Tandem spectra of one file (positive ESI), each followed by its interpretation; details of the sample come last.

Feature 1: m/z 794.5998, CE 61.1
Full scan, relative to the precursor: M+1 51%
• (184.071, 100%) C5H15NO4P+
• (124.998, 21%) C2H6O4P+
• (109.099, 14%)
• (185.078, 7%) C9H13O4+
ID: C46H85NO7P+; most likely C46H84NO7P as [M+H]+. No structure assigned. Class: Glycerophospholipids. Confidence 0.91. RT 148 s.

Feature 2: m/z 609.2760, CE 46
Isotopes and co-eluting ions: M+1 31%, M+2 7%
• (195.063, 100%) C10H11O4+
• (174.089, 92%) C11H12NO+
• (365.183, 13%) C22H25N2O3+
• (448.194, 12%) C26H28N2O5+•
• (236.126, 9%) C13H18NO3+
• (190.083, 8%)
• (327.075, 6%)
• (192.099, 6%)
• (397.207, 6%) C23H29N2O4+
• (336.155, 5%) C21H22NO3+
• (120.080, 5%) C8H10N+
• (111.042, 5%) C6H7O2+
• (167.071, 5%)
• (188.107, 5%)
ID: Reserpine, COC(=O)C1C2CC3c4[nH]c5cc(OC)ccc5c4CCN3CC2CC(OC(=O)c2cc(OC)c(OC)c(OC)c2)C1OC or a close isomer (C33H40N2O9, [M+H]+). Class: Corynanthean-type alkaloids. Confidence 0.96. RT 118 s.
Structure candidates for C33H40N2O9 [M+H]+, most likely first: 45% Reserpine, COC(=O)C1C2CC3c4[nH]c5cc(OC)ccc5c4CCN3CC2CC(OC(=O)c2cc(OC)c(OC)c(OC)c2)C1OC; 9% Methoserpidine, COC(=O)C1C2CC3c4[nH]c5ccc(OC)cc5c4CCN3CC2CC(OC(=O)c2cc(OC)c(OC)c(OC)c2)C1OC; 46% something else

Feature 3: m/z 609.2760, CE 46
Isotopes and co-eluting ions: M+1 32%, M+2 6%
• (195.064, 100%) C10H11O4+
• (174.089, 85%) C11H12NO+
• (236.125, 15%) C13H18NO3+
• (327.073, 14%)
• (397.210, 13%)
• (383.137, 8%)
• (396.189, 8%)
• (190.084, 7%) C11H12NO2+
• (139.075, 7%) C8H11O2+
• (155.080, 7%)
• (133.085, 7%)
• (439.198, 6%)
• (448.189, 6%)
• (252.121, 6%)
ID: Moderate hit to Reserpine, COC(=O)C1C2CC3c4[nH]c5cc(OC)ccc5c4CCN3CC2CC(OC(=O)c2cc(OC)c(OC)c(OC)c2)C1OC; C33H40N2O9 as [M+H]+. The formula is firmer than the structure. Class: Alkaloids and derivatives > Yohimbine alkaloids. RT 44 s.

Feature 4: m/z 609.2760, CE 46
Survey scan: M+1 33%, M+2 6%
• (195.063, 100%) C10H11O4+
• (174.089, 90%) C11H12NO+
• (365.183, 10%) C22H25N2O3+
• (397.203, 9%)
• (236.126, 7%) C13H18NO3+
• (144.079, 7%) C10H10N+
• (200.102, 6%)
• (448.190, 6%) C23H30NO8+ (loss of C10H11NO)
• (192.099, 6%)
• (188.104, 5%)
• (224.127, 5%)
• (167.070, 5%)
• (155.078, 5%)
ID: Reserpine, COC(=O)C1C2CC3c4[nH]c5cc(OC)ccc5c4CCN3CC2CC(OC(=O)c2cc(OC)c(OC)c(OC)c2)C1OC or a close isomer (C33H40N2O9, [M+H]+). Class: Corynanthean-type alkaloids. Confidence 0.97. RT 86 s.
Structure candidates for C33H40N2O9 [M+H]+, most likely first: 45% Reserpine, COC(=O)C1C2CC3c4[nH]c5cc(OC)ccc5c4CCN3CC2CC(OC(=O)c2cc(OC)c(OC)c(OC)c2)C1OC; 9% Methoserpidine, COC(=O)C1C2CC3c4[nH]c5ccc(OC)cc5c4CCN3CC2CC(OC(=O)c2cc(OC)c(OC)c(OC)c2)C1OC; 46% something else

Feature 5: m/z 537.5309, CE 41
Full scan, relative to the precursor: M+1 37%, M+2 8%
• (282.277, 100%) C18H36NO+
• (283.278, 12%)
• (281.293, 7%) C18H37N2+
ID: Composition C34H69N2O2+; not identified further. Confidence 1.00. RT 26 s.

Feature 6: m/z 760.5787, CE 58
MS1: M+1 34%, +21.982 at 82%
• (184.072, 100%)
• (124.998, 18%) C2H6O4P+
ID: phosphatidylcholine; PC 34:1; C42H82NO8P; [M+H]+. RT 117 s.

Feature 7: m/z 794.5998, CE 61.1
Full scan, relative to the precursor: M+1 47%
• (184.071, 100%) C5H15NO4P+
• (124.998, 29%) C2H6O4P+
• (166.062, 6%)
ID: Lipid: PC O-38:5 (C46H84NO7P, [M+H]+). Sum composition; the individual chains are not resolved. RT 108 s.

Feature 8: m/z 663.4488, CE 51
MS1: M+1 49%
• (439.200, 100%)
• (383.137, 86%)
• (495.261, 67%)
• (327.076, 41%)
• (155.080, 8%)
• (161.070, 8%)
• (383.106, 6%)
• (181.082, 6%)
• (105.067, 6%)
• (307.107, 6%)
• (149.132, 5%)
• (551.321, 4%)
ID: Not annotated. RT 139 s.

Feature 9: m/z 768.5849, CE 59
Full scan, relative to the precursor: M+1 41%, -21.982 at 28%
• (184.071, 100%) C5H15NO4P+
• (124.998, 11%) C2H6O4P+
• (166.062, 4%)
ID: Lipid: PC O-36:4 (C44H82NO7P, [M+H]+). RT 103 s.

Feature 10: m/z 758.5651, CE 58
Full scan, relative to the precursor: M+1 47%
• (184.072, 100%) C5H15NO4P+
• (124.998, 13%) C2H6O4P+
ID: Level 3: PC 34:2 | C42H80NO8P | [M+H]+. RT 131 s.

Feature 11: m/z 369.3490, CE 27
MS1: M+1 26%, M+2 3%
• (109.100, 100%) C8H13+
• (147.115, 84%) C11H15+
• (161.131, 63%) C12H17+
• (107.085, 42%)
• (133.098, 36%)
• (135.116, 34%) C10H15+
• (175.146, 33%) C13H19+ (loss of C14H26)
• (173.128, 31%)
• (215.178, 26%) C16H23+ (loss of C11H22)
• (149.131, 25%) C11H17+
• (123.116, 25%) C9H15+
• (121.099, 24%)
• (187.144, 16%)
• (111.113, 15%)
ID: Composition C27H45+; not identified further. Class: Steroids and steroid derivatives. Confidence 1.00. RT 86 s.

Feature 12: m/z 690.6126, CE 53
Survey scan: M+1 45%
• (147.114, 100%)
• (161.131, 85%) C12H17+
• (109.099, 78%)
• (369.347, 68%) C27H45+
• (123.116, 55%) C9H15+
• (287.271, 48%)
• (119.080, 45%)
• (149.131, 41%) C11H17+
• (145.098, 40%)
• (105.068, 39%) C8H9+
• (107.085, 35%) C8H11+
• (189.163, 33%)
• (121.100, 31%) C9H13+
• (135.115, 28%) C10H15+
ID: CE 20:4, C47H76O2, [M+NH4]+; cholesteryl ester by its class-specific fragments. RT 133 s.

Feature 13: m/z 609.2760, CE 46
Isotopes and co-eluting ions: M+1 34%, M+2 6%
• (195.063, 100%) C10H11O4+
• (174.090, 52%) C11H12NO+
• (192.100, 9%) C11H14NO2+
• (148.074, 8%) C9H10NO+
• (448.192, 7%) C23H30NO8+ (loss of C10H11NO)
• (160.072, 5%)
• (397.208, 5%) C23H29N2O4+
• (236.124, 5%)
• (200.103, 4%)
• (167.067, 4%)
ID: Tentative: Reserpine (C33H40N2O9, [M+H]+), COc1ccc2c3c([nH]c2c1)C1CC2C(CC(OC(=O)c4cc(OC)c(OC)c(OC)c4)C(OC)C2C(=O)OC)CN1CC3, or a close isomer. Compound class: Alkaloids and derivatives > Yohimbine alkaloids. RT 139 s.

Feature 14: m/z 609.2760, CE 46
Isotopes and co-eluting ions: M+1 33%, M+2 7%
• (195.063, 100%) C10H11O4+
• (174.089, 78%) C11H12NO+
• (236.127, 14%)
• (327.077, 7%)
• (397.211, 6%) C28H29O2+
• (365.182, 5%) C22H25N2O3+
• (448.189, 5%)
• (123.115, 5%)
• (162.089, 5%) C10H12NO+
• (130.062, 5%)
• (200.104, 5%) C13H14NO+
• (143.079, 4%)
• (348.156, 4%) C22H22NO3+
• (167.070, 4%)
ID: C33H40N2O9, [M+H]+: Reserpine or an isomer (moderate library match). COC(=O)C1C2CC3c4[nH]c5cc(OC)ccc5c4CCN3CC2CC(OC(=O)c2cc(OC)c(OC)c(OC)c2)C1OC. Belongs to Yohimbine alkaloids. RT 151 s.

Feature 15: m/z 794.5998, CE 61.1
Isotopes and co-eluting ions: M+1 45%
• (184.071, 100%) C5H15NO4P+
• (124.998, 21%) C2H6O4P+
• (186.078, 4%)
ID: Level 3: PC O-38:5 | C46H84NO7P | [M+H]+. RT 96 s.

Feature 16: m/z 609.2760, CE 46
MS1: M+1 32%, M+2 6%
• (195.063, 100%) C10H11O4+
• (174.089, 76%) C11H12NO+
• (192.099, 13%) C11H14NO2+
• (397.207, 12%) C23H29N2O4+
• (160.073, 11%)
• (365.185, 10%) C27H25O+
• (236.125, 10%) C13H18NO3+
• (148.076, 8%)
• (448.192, 8%)
• (167.067, 7%)
• (322.141, 7%) C20H20NO3+
• (288.134, 7%)
• (152.044, 6%)
• (247.097, 5%)
ID: [M+H]+ of C33H40N2O9. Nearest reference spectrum Reserpine, COC(=O)C1C2CC3c4[nH]c5cc(OC)ccc5c4CCN3CC2CC(OC(=O)c2cc(OC)c(OC)c(OC)c2)C1OC; the fit is partial, so an isomer is as likely. Belongs to Yohimbine alkaloids. RT 96 s.

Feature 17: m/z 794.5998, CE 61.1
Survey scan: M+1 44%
• (184.071, 100%) C5H15NO4P+
• (124.998, 16%) C2H6O4P+
• (185.074, 4%)
ID: C46H85NO7P+; most likely C46H84NO7P as [M+H]+. No structure assigned. Class: Glycerophospholipids. Confidence 0.94. RT 135 s.

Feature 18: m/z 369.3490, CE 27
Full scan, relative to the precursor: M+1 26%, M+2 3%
• (147.115, 100%) C11H15+
• (135.116, 75%) C10H15+
• (121.099, 59%) C9H13+
• (109.100, 55%) C8H13+
• (133.098, 55%)
• (107.084, 49%) C8H11+
• (149.132, 47%) C11H17+
• (161.132, 46%) C12H17+
• (105.070, 43%) C8H9+
• (175.147, 32%)
• (189.161, 27%) C14H21+ (loss of C13H24)
• (159.114, 27%)
• (119.084, 26%) C9H11+
• (148.117, 24%)
ID: Composition C27H45+; not identified further. Class: Steroids and steroid derivatives. Confidence 1.00. RT 139 s.

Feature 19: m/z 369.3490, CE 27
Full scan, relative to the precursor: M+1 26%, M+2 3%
• (147.114, 100%) C11H15+
• (161.131, 88%) C12H17+
• (109.101, 67%) C8H13+
• (107.084, 54%) C8H11+
• (119.084, 53%) C9H11+
• (123.115, 53%) C9H15+
• (135.116, 52%) C10H15+
• (133.099, 38%)
• (162.135, 33%)
• (149.132, 31%) C11H17+
• (215.180, 27%)
• (121.100, 26%) C9H13+
• (111.114, 24%)
• (369.349, 21%) C27H45+ precursor
ID: Composition C27H45+; not identified further. Class: Steroids and steroid derivatives. Confidence 1.00. RT 67 s.

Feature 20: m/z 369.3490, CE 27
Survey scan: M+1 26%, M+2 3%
• (147.115, 100%) C11H15+
• (161.131, 89%) C12H17+
• (105.069, 68%) C8H9+
• (109.100, 67%) C8H13+
• (121.100, 62%) C9H13+
• (135.115, 54%) C10H15+
• (159.115, 32%) C12H15+
• (119.084, 32%) C9H11+
• (133.100, 31%) C10H13+
• (259.238, 25%) C19H31+ (loss of C8H14)
• (145.101, 24%)
• (187.144, 23%)
• (107.084, 23%) C8H11+
• (201.161, 22%) C15H21+ (loss of C12H24)
ID: Composition C27H45+; not identified further. Class: Steroids and steroid derivatives. Confidence 1.00. RT 75 s.

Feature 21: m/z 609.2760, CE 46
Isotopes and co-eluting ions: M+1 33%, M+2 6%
• (195.064, 100%) C10H11O4+
• (174.090, 71%) C11H12NO+
• (365.182, 14%) C22H25N2O3+
• (397.209, 8%) C23H29N2O4+
• (192.099, 8%) C11H14NO2+
• (236.126, 6%) C13H18NO3+
• (348.154, 6%)
• (106.064, 5%)
• (188.104, 5%) C12H14NO+
• (448.194, 5%)
• (224.125, 4%) C12H18NO3+
• (131.071, 4%)
• (167.069, 4%)
• (160.073, 4%) C10H10NO+
ID: Level 2: Reserpine | C33H40N2O9 | [M+H]+ | COC(=O)C1C2CC3c4[nH]c5cc(OC)ccc5c4CCN3CC2CC(OC(=O)c2cc(OC)c(OC)c(OC)c2)C1OC. (Alkaloids and derivatives > Yohimbine alkaloids). RT 75 s.

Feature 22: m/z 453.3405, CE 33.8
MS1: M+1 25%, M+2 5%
• (209.163, 100%) C12H21N2O+
• (114.090, 88%) C6H12NO+
• (322.246, 43%) C18H32N3O2+ (loss of C6H13NO2)
• (113.106, 34%) C6H13N2+
• (226.189, 32%) C12H24N3O+
• (228.158, 31%)
• (210.166, 20%)
• (453.341, 18%) C24H45N4O4+ precursor
• (435.328, 18%) C24H43N4O3+ (loss of H2O)
• (323.247, 15%)
• (115.093, 13%)
• (227.177, 13%) C17H23+
• (208.177, 10%)
• (339.273, 9%)
ID: Composition C24H45N4O4+; not identified further. Class: Lactams. Confidence 0.99. RT 104 s.

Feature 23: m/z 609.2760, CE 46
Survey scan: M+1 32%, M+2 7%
• (195.064, 100%) C10H11O4+
• (174.090, 78%) C11H12NO+
• (192.099, 8%) C11H14NO2+
• (159.064, 7%) C7H11O4+
• (365.185, 6%)
• (224.124, 5%)
• (160.073, 5%)
• (238.104, 5%) C12H16NO4+
• (167.066, 5%)
• (397.210, 5%)
• (383.137, 5%)
ID: Reserpine, COC(=O)C1C2CC3c4[nH]c5cc(OC)ccc5c4CCN3CC2CC(OC(=O)c2cc(OC)c(OC)c(OC)c2)C1OC or a close isomer (C33H40N2O9, [M+H]+). Class: Corynanthean-type alkaloids. Confidence 0.96. RT 107 s.
Structure candidates for C33H40N2O9 [M+H]+, most likely first: 45% Reserpine, COC(=O)C1C2CC3c4[nH]c5cc(OC)ccc5c4CCN3CC2CC(OC(=O)c2cc(OC)c(OC)c(OC)c2)C1OC; 9% Methoserpidine, COC(=O)C1C2CC3c4[nH]c5ccc(OC)cc5c4CCN3CC2CC(OC(=O)c2cc(OC)c(OC)c(OC)c2)C1OC; 46% something else

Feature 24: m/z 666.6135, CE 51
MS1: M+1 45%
• (161.131, 100%) C12H17+
• (384.140, 91%)
• (147.116, 90%) C11H15+
• (440.202, 88%)
• (135.116, 81%) C10H15+
• (109.099, 74%) C8H13+
• (121.099, 70%) C9H13+
• (105.069, 68%) C8H9+
• (439.199, 68%)
• (369.347, 64%) C27H45+
• (149.131, 63%) C11H17+
• (175.147, 61%) C13H19+
• (383.136, 59%)
• (107.084, 42%) C8H11+
ID: CE 18:2, C45H76O2, [M+NH4]+; cholesteryl ester by its class-specific fragments. RT 83 s.

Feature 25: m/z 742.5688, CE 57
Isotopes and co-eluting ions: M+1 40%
• (184.071, 100%) C5H15NO4P+
• (124.998, 5%) C2H6O4P+
ID: ether phosphatidylcholine; PC O-34:3; C42H80NO7P; [M+H]+. RT 92 s.

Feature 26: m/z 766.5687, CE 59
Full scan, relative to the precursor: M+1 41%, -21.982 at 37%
• (184.072, 100%) C5H15NO4P+
• (124.998, 32%) C2H6O4P+
• (102.127, 10%) C6H16N+
ID: Composition C44H81NO7P+; not identified further. Class: Glycerophospholipids. Confidence 1.00. RT 126 s.

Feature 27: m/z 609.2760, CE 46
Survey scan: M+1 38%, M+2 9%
• (195.064, 100%) C10H11O4+
• (174.089, 89%) C11H12NO+
• (327.072, 13%)
• (192.099, 11%) C11H14NO2+
• (200.106, 10%)
• (383.139, 9%)
• (215.112, 9%)
• (236.126, 8%) C13H18NO3+
• (439.200, 7%)
• (216.104, 6%)
• (196.067, 6%)
• (384.138, 6%)
• (351.143, 6%)
• (397.205, 6%)
ID: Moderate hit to Reserpine, c1(C(=O)OC2CC3CN4CCc5c([nH]c6cc(OC)ccc56)C4CC3C(C(=O)OC)C2OC)cc(OC)c(OC)c(OC)c1; C33H40N2O9 as [M+H]+. The formula is firmer than the structure. Belongs to Alkaloids and derivatives / Yohimbine alkaloids. RT 12 s.

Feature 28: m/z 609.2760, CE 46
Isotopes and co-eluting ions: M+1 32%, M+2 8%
• (195.063, 100%) C10H11O4+
• (174.089, 87%) C11H12NO+
• (236.127, 12%)
• (327.072, 10%)
• (196.067, 8%)
• (238.121, 8%) C16H16NO+
• (365.183, 8%)
• (397.210, 7%)
• (192.099, 7%) C11H14NO2+
• (162.088, 6%)
• (167.067, 6%)
• (448.196, 5%)
• (439.202, 5%)
• (152.045, 5%)
ID: Level 3: C33H40N2O9 | [M+H]+ | Reserpine or isomer | COC(=O)C1C2CC3c4[nH]c5cc(OC)ccc5c4CCN3CC2CC(OC(=O)c2cc(OC)c(OC)c(OC)c2)C1OC. Class: Alkaloids and derivatives > Yohimbine alkaloids. RT 130 s.

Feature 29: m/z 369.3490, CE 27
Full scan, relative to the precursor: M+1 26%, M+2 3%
• (147.116, 100%) C11H15+
• (109.100, 77%) C8H13+
• (135.115, 76%) C10H15+
• (107.085, 50%) C8H11+
• (161.131, 46%) C12H17+
• (175.146, 45%) C13H19+ (loss of C14H26)
• (121.099, 44%) C9H13+
• (149.131, 33%) C11H17+
• (369.348, 24%) C27H45+ precursor
• (187.144, 24%)
• (133.100, 24%) C10H13+
• (119.084, 20%) C9H11+
• (146.102, 19%)
• (105.068, 18%)
ID: Composition C27H45+; not identified further. Class: Steroids and steroid derivatives. Confidence 1.00. RT 117 s.

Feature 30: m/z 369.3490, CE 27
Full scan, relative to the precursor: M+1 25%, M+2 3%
• (147.116, 100%) C11H15+
• (135.115, 95%) C10H15+
• (109.100, 92%) C8H13+
• (161.130, 74%) C12H17+
• (175.146, 51%) C13H19+ (loss of C14H26)
• (121.100, 51%) C9H13+
• (133.099, 46%) C10H13+
• (105.069, 45%) C8H9+
• (107.084, 43%) C8H11+
• (123.116, 41%) C9H15+
• (201.162, 40%) C15H21+ (loss of C12H24)
• (173.131, 38%) C13H17+ (loss of C14H28)
• (149.131, 33%) C11H17+
• (369.349, 30%) C27H45+ precursor
ID: Composition C27H45+; not identified further. Class: Steroids and steroid derivatives. Confidence 1.00. RT 129 s.

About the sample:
Sample origin: Homo sapiens
MS platform: Agilent 6550 QTOF
Method: HILIC positive mode
Material: follicular fluid
Clinical group: unexplained infertility
Sample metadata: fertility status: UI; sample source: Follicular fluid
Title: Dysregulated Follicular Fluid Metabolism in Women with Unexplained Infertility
